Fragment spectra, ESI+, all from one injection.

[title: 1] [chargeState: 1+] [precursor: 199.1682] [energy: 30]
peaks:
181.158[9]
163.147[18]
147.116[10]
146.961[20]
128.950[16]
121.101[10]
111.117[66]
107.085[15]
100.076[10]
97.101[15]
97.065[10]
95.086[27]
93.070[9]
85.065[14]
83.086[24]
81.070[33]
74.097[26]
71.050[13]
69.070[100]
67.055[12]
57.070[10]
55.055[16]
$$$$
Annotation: The ion is C12H23O2+. Observed at 609 s.
Annotated peaks: 55.055 = C4H7+; 57.070 = C4H9+; 67.055 = C5H7+; 69.070 = C5H9+; 71.050 = C4H7O+; 81.070 = C6H9+; 83.086 = C6H11+; 85.065 = C5H9O+; 93.070 = C7H9+; 95.086 = C7H11+; 97.065 = C6H9O+; 97.101 = C7H13+; 107.085 = C8H11+; 111.117 = C8H15+; 121.101 = C9H13+; 147.116 = C11H15+; 163.147 = C12H19+; 181.158 = C12H21O+

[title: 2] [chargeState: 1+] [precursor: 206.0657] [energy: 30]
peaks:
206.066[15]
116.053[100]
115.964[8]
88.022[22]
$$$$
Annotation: Likely formula C8H15NOS2 ([M+H]+, ion C8H16NOS2+). Observed at 674 s.
Annotated peaks: 88.022 = C3H6NS+; 116.053 = C5H10NS+; 206.066 = C8H16NOS2+ precursor
Structure candidates for C8H15NOS2 [M+H]+, most likely first: oxiran-2-ylmethyl N,N-diethylcarbamodithioate, CCN(CC)C(=S)SCC1CO1: 0.17; 2-oxopropyl N,N-diethylcarbamodithioate, CCN(CC)C(=S)SCC(C)=O: 0.09; not listed: 0.74

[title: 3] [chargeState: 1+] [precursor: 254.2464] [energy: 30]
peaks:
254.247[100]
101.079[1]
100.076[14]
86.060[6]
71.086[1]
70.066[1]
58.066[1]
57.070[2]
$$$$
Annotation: The ion is C16H32NO+. Observed at 622 s.
Annotated peaks: 57.070 = C4H9+; 58.066 = C3H8N+; 70.066 = C4H8N+; 71.086 = C5H11+; 86.060 = C4H8NO+; 100.076 = C5H10NO+; 254.247 = C16H32NO+ precursor

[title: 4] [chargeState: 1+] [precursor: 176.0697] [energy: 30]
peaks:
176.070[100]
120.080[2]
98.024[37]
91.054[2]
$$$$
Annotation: The ion is C10H10NO2+. May be an in-source fragment. Observed at 620 s.
Annotated peaks: 91.054 = C7H7+; 98.024 = C4H4NO2+; 120.080 = C8H10N+; 176.070 = C10H10NO2+ precursor

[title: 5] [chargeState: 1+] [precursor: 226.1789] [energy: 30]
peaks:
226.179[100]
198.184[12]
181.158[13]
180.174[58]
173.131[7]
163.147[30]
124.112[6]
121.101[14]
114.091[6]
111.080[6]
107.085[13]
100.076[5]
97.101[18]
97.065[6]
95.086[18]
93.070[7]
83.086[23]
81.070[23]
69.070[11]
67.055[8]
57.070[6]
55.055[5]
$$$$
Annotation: The ion is C13H24NO2+. Observed at 628 s.
Annotated peaks: 55.055 = C4H7+; 57.070 = C4H9+; 67.055 = C5H7+; 69.070 = C5H9+; 81.070 = C6H9+; 83.086 = C6H11+; 93.070 = C7H9+; 95.086 = C7H11+; 97.065 = C6H9O+; 97.101 = C7H13+; 100.076 = C5H10NO+; 107.085 = C8H11+; 111.080 = C7H11O+; 114.091 = C6H12NO+; 121.101 = C9H13+; 124.112 = C8H14N+; 163.147 = C12H19+; 173.131 = C13H17+; 180.174 = C12H22N+; 181.158 = C12H21O+; 198.184 = C12H24NO+; 226.179 = C13H24NO2+ precursor

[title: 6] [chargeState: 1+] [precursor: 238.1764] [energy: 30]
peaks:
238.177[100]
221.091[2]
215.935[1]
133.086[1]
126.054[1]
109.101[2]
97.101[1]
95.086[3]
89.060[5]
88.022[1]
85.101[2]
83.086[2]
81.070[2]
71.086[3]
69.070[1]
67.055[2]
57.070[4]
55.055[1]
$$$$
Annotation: The ion is C12H25NNaO2+. Another ion of the same compound would help confirm this. Observed at 607 s.
Annotated peaks: 55.055 = C4H7+; 57.070 = C4H9+; 67.055 = C5H7+; 69.070 = C5H9+; 71.086 = C5H11+; 81.070 = C6H9+; 83.086 = C6H11+; 85.101 = C6H13+; 95.086 = C7H11+; 97.101 = C7H13+; 109.101 = C8H13+; 238.177 = C12H25NNaO2+ precursor

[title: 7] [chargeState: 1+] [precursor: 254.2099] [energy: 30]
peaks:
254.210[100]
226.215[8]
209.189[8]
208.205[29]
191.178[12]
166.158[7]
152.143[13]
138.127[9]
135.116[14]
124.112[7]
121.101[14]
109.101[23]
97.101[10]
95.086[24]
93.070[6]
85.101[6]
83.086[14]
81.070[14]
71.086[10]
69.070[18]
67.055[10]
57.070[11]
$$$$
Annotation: The ion is C15H28NO2+. Observed at 666 s.
Annotated peaks: 57.070 = C4H9+; 67.055 = C5H7+; 69.070 = C5H9+; 71.086 = C5H11+; 81.070 = C6H9+; 83.086 = C6H11+; 85.101 = C6H13+; 93.070 = C7H9+; 95.086 = C7H11+; 97.101 = C7H13+; 109.101 = C8H13+; 121.101 = C9H13+; 124.112 = C8H14N+; 135.116 = C10H15+; 138.127 = C9H16N+; 152.143 = C10H18N+; 166.158 = C11H20N+; 191.178 = C14H23+; 208.205 = C14H26N+; 209.189 = C14H25O+; 254.210 = C15H28NO2+ precursor

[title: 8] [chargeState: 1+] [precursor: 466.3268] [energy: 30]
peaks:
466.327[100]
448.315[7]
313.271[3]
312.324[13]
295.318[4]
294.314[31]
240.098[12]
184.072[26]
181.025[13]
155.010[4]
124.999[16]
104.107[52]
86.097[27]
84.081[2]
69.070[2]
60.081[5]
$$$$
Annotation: The ion is C23H49NO6P+. Class: Glycerophospholipids. Observed at 610 s.
Annotated peaks: 60.081 = C3H10N+; 69.070 = C5H9+; 84.081 = C5H10N+; 86.097 = C5H12N+; 104.107 = C5H14NO+; 124.999 = C2H6O4P+; 155.010 = C3H8O5P+; 181.025 = C5H10O5P+; 184.072 = C5H15NO4P+; 240.098 = C8H19NO5P+; 294.314 = C20H40N+; 466.327 = C23H49NO6P+ precursor

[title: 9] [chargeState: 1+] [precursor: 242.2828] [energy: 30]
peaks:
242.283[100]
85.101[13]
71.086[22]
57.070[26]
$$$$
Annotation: The ion is C16H36N+. Class: Organonitrogen compounds. Observed at 672 s.
Annotated peaks: 57.070 = C4H9+; 71.086 = C5H11+; 85.101 = C6H13+; 242.283 = C16H36N+ precursor

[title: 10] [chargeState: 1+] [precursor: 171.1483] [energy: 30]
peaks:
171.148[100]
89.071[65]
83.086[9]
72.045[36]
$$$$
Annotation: Likely formula C9H18N2O ([M+H]+, ion C9H19N2O+). Observed at 602 s.
Annotated peaks: 72.045 = C3H6NO+; 83.086 = C6H11+; 89.071 = C3H9N2O+; 171.148 = C9H19N2O+ precursor
Structure candidates for C9H18N2O [M+H]+, most likely first: 3-Cyclohexyl-1,1-dimethylurea, CN(C)C(=O)NC1CCCCC1: 0.28; not listed: 0.72

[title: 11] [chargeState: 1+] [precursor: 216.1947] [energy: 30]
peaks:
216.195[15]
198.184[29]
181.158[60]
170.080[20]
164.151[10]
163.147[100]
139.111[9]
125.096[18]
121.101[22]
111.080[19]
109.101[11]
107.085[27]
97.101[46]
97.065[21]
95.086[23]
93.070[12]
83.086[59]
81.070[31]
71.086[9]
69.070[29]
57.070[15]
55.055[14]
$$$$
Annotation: The ion is C12H26NO2+. Class: Fatty Acyls. Observed at 606 s.
Annotated peaks: 55.055 = C4H7+; 57.070 = C4H9+; 69.070 = C5H9+; 71.086 = C5H11+; 81.070 = C6H9+; 83.086 = C6H11+; 93.070 = C7H9+; 95.086 = C7H11+; 97.065 = C6H9O+; 97.101 = C7H13+; 107.085 = C8H11+; 109.101 = C8H13+; 111.080 = C7H11O+; 121.101 = C9H13+; 139.111 = C9H15O+; 163.147 = C12H19+; 181.158 = C12H21O+; 198.184 = C12H24NO+; 216.195 = C12H26NO2+ precursor

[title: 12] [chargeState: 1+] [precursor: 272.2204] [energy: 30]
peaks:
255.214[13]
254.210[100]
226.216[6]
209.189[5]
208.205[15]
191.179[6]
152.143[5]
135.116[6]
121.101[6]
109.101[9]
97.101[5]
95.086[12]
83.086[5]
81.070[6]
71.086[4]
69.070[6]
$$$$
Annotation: Likely formula C15H29NO3 ([M+H]+, ion C15H30NO3+). Observed at 666 s.
Annotated peaks: 69.070 = C5H9+; 71.086 = C5H11+; 81.070 = C6H9+; 83.086 = C6H11+; 95.086 = C7H11+; 97.101 = C7H13+; 109.101 = C8H13+; 121.101 = C9H13+; 135.116 = C10H15+; 152.143 = C10H18N+; 191.179 = C14H23+; 208.205 = C14H26N+; 209.189 = C14H25O+; 226.216 = C14H28NO+; 254.210 = C15H28NO2+
Structure candidates for C15H29NO3 [M+H]+, most likely first: 15-amino-15-oxopentadecanoic acid, NC(=O)CCCCCCCCCCCCCC(=O)O (in silico): 0.16; not listed: 0.84

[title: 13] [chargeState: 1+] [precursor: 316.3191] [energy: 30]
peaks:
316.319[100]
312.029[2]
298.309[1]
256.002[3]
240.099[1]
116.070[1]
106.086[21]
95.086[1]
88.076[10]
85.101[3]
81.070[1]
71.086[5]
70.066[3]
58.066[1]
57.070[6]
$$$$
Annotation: The ion is C19H42NO2+. Observed at 650 s.
Annotated peaks: 57.070 = C4H9+; 71.086 = C5H11+; 81.070 = C6H9+; 85.101 = C6H13+; 95.086 = C7H11+; 316.319 = C19H42NO2+ precursor

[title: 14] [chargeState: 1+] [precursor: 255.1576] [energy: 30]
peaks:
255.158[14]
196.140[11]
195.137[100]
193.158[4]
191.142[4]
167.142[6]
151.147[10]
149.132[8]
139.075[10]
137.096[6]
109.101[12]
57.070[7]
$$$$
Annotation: The ion is C14H23O4+. Observed at 675 s.
Annotated peaks: 57.070 = C4H9+; 109.101 = C8H13+; 137.096 = C9H13O+; 139.075 = C8H11O2+; 149.132 = C11H17+; 151.147 = C11H19+; 167.142 = C11H19O+; 191.142 = C13H19O+; 193.158 = C13H21O+; 195.137 = C12H19O2+; 255.158 = C14H23O4+ precursor

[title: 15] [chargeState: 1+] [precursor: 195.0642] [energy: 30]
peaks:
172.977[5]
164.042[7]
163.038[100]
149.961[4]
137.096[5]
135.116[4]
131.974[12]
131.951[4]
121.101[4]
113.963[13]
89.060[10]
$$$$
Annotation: Likely formula C10H10O4 ([M+H]+, ion C10H11O4+). Observed at 650 s.
Annotated peaks: 163.038 = C9H7O3+
Structure candidates for C10H10O4 [M+H]+, most likely first: Dimethyl phthalate, COC(=O)c1ccccc1C(=O)OC: 0.13; not listed: 0.87

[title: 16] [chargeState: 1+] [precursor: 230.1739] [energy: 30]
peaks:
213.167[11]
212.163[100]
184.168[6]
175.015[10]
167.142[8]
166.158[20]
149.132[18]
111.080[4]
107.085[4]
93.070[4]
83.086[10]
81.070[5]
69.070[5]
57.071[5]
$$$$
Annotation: Likely formula C12H23NO3 ([M+H]+, ion C12H24NO3+). Class: Fatty Acyls. Observed at 600 s.
Annotated peaks: 57.071 = C4H9+; 69.070 = C5H9+; 81.070 = C6H9+; 83.086 = C6H11+; 93.070 = C7H9+; 107.085 = C8H11+; 111.080 = C7H11O+; 149.132 = C11H17+; 166.158 = C11H20N+; 167.142 = C11H19O+; 184.168 = C11H22NO+; 212.163 = C12H22NO2+
Structure candidates for C12H23NO3 [M+H]+, most likely first: 12-amino-12-oxododecanoic acid, NC(=O)CCCCCCCCCCC(=O)O (in silico): 0.21; not listed: 0.79

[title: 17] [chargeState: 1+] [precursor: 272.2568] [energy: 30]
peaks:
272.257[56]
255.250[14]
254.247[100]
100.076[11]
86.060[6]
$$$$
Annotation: The ion is C16H34NO2+. May be an in-source fragment. Observed at 620 s.
Annotated peaks: 86.060 = C4H8NO+; 100.076 = C5H10NO+; 254.247 = C16H32NO+; 272.257 = C16H34NO2+ precursor

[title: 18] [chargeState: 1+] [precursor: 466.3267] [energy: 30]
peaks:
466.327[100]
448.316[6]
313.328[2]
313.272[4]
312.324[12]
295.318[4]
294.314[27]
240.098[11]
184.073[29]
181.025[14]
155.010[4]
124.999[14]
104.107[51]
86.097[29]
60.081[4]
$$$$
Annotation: The ion is C23H49NO6P+. Class: Glycerophospholipids. Observed at 631 s.
Annotated peaks: 60.081 = C3H10N+; 86.097 = C5H12N+; 104.107 = C5H14NO+; 124.999 = C2H6O4P+; 155.010 = C3H8O5P+; 181.025 = C5H10O5P+; 184.073 = C5H15NO4P+; 240.098 = C8H19NO5P+; 294.314 = C20H40N+; 466.327 = C23H49NO6P+ precursor

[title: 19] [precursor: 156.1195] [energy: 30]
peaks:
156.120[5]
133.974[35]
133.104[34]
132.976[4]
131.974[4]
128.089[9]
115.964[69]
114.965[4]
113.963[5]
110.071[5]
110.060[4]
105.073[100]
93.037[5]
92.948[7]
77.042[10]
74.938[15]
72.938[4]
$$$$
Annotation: Not annotated. Observed at 621 s.

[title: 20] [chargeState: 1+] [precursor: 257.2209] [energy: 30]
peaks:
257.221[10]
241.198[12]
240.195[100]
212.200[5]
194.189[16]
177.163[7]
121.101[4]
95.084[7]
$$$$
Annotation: Likely formula C14H28N2O2 ([M+H]+, ion C14H29N2O2+). Class: Fatty Acyls. Observed at 602 s.
Annotated peaks: 121.101 = C9H13+; 177.163 = C13H21+; 194.189 = C13H24N+; 212.200 = C13H26NO+; 240.195 = C14H26NO2+; 257.221 = C14H29N2O2+ precursor
Structure candidates, most likely first: tetradecanediamide, NC(=O)CCCCCCCCCCCCC(N)=O as [M+H]+: 0.44; 13-cyanotridecanoic acid, N#CCCCCCCCCCCCCC(=O)O as [M+NH4]+: 0.07; not listed: 0.49

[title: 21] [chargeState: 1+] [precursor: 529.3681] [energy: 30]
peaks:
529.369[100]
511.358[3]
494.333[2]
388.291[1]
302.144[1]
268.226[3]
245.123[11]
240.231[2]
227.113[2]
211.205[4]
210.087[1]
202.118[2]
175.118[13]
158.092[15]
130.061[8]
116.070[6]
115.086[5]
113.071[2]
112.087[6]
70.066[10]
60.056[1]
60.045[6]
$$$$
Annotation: Likely formula C25H48N6O6 ([M+H]+, ion C25H49N6O6+). Observed at 622 s.
Annotated peaks: 60.045 = C2H6NO+; 70.066 = C4H8N+; 112.087 = C5H10N3+; 113.071 = C5H9N2O+; 115.086 = C5H11N2O+; 116.070 = C5H10NO2+; 130.061 = C4H8N3O2+; 158.092 = C6H12N3O2+; 175.118 = C6H15N4O2+; 202.118 = C8H16N3O3+; 210.087 = C9H12N3O3+; 211.205 = C14H27O+; 227.113 = C9H15N4O3+; 240.231 = C15H30NO+; 245.123 = C9H17N4O4+; 268.226 = C16H30NO2+; 302.144 = C11H20N5O5+; 388.291 = C18H38N5O4+; 494.333 = C25H44N5O5+; 511.358 = C25H47N6O5+; 529.369 = C25H49N6O6+ precursor
Structure candidates for C25H48N6O6 [M+H]+, most likely first: CCCCCCCCCCCCCC(=O)NCC(=O)NC(CO)C(=O)NC(CCCNC(=N)N)C(=O)O (in silico): 0.22; not listed: 0.78

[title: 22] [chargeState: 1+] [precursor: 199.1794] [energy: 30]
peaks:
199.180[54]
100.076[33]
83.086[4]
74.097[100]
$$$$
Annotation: Likely formula C11H22N2O ([M+H]+, ion C11H23N2O+). Class: Organic carbonic acids and derivatives. Observed at 659 s.
Annotated peaks: 74.097 = C4H12N+; 83.086 = C6H11+; 100.076 = C5H10NO+; 199.180 = C11H23N2O+ precursor
Structure candidates for C11H22N2O [M+H]+, most likely first: 3-cyclohexyl-1,1-diethylurea, CCN(CC)C(=O)NC1CCCCC1: 0.20; not listed: 0.80

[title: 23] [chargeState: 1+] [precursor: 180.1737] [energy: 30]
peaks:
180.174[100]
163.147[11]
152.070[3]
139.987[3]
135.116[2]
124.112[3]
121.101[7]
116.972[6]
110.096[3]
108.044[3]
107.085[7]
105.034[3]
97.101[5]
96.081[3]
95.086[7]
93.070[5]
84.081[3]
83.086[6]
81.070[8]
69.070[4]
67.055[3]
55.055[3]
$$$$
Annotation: The ion is C12H22N+. May be an in-source fragment. Observed at 623 s.
Annotated peaks: 55.055 = C4H7+; 67.055 = C5H7+; 69.070 = C5H9+; 81.070 = C6H9+; 83.086 = C6H11+; 84.081 = C5H10N+; 93.070 = C7H9+; 95.086 = C7H11+; 96.081 = C6H10N+; 97.101 = C7H13+; 107.085 = C8H11+; 110.096 = C7H12N+; 121.101 = C9H13+; 124.112 = C8H14N+; 135.116 = C10H15+; 163.147 = C12H19+; 180.174 = C12H22N+ precursor

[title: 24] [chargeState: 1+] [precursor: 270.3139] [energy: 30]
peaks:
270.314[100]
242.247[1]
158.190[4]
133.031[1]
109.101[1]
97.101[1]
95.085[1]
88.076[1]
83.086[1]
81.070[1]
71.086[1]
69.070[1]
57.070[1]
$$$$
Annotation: The ion is C18H40N+. Class: Organonitrogen compounds. Observed at 652 s.
Annotated peaks: 57.070 = C4H9+; 69.070 = C5H9+; 71.086 = C5H11+; 83.086 = C6H11+; 97.101 = C7H13+; 158.190 = C10H24N+; 270.314 = C18H40N+ precursor

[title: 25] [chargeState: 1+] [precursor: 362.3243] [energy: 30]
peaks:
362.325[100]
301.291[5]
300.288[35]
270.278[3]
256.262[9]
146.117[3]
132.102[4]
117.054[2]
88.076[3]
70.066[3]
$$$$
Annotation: The ion is C20H44NO4+. Class: Organonitrogen compounds. Observed at 618 s.
Annotated peaks: 70.066 = C4H8N+; 88.076 = C4H10NO+; 117.054 = C5H9O3+; 132.102 = C6H14NO2+; 146.117 = C7H16NO2+; 270.278 = C17H36NO+; 300.288 = C18H38NO2+; 362.325 = C20H44NO4+ precursor

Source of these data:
Organism or sample type: Homo sapiens
Run details: treatment: nicotinamide 10 mM for 6 h, then pyruvate deprivation; method: positive mode, HSS T3 reversed phase; material: colorectal cancer cells; time: 72 h pyruvate deprivation; genotype: SIRT3 knockdown (shSIRT3); strain: RKO
Data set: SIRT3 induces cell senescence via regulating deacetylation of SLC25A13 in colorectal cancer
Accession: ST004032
